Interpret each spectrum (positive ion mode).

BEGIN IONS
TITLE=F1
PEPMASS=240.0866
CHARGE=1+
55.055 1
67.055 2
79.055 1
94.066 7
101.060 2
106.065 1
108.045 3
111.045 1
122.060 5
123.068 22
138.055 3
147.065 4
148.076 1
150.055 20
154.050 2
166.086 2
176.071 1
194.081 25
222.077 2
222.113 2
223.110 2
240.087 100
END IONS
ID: C11H14NO5+; most likely C11H13NO5 as [M+H]+. No structure assigned. Eluted at 322 s.

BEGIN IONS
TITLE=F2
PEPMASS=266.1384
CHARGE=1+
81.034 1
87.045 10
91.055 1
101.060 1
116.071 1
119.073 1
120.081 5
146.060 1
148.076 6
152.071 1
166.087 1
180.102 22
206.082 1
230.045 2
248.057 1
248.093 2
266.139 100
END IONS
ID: Composition C14H20NO4+; not identified further. Eluted at 332 s.

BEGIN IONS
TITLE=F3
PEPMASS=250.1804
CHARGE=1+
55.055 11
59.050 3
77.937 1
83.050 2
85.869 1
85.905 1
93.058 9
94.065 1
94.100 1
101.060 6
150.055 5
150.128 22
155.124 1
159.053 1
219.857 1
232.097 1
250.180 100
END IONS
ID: Composition C15H24NO2+; not identified further. Eluted at 334 s.

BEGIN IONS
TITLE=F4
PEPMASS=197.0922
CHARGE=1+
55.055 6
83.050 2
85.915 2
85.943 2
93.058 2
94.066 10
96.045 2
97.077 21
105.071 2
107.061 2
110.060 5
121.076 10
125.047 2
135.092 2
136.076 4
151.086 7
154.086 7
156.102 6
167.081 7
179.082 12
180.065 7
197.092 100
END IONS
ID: C9H13N2O3+; most likely C9H12N2O3 as [M+H]+. No structure assigned. Eluted at 334 s.
Structure candidates for C9H12N2O3 [M+H]+, most likely first: 3-hydroxy-2-(pyridin-3-ylmethylamino)propanoic acid, O=C(O)C(CO)NCc1cccnc1 0.45 | none of these 0.55

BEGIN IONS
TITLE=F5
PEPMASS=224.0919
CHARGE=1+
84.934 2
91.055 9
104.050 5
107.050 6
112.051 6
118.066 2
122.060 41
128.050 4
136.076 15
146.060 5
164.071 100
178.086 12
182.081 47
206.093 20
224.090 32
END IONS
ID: C11H14NO4+; most likely C11H13NO4 as [M+H]+. No structure assigned. Eluted at 336 s.
Structure candidates for C11H13NO4 [M+H]+, most likely first: 3-(3-acetamido-4-hydroxyphenyl)propanoic acid, CC(=O)Nc1cc(CCC(=O)O)ccc1O 0.25 | none of these 0.75

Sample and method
Source: Homo sapiens
Mass spectrometer: Thermo Q Exactive HF hybrid Orbitrap
Run details: material: feces; clinical group: peanut allergic; chromatography: HILIC; SeQuant ZIC-pHILIC (150 x 2.1 mm,5um); allergic infant: Allergic 8 yrs
Title: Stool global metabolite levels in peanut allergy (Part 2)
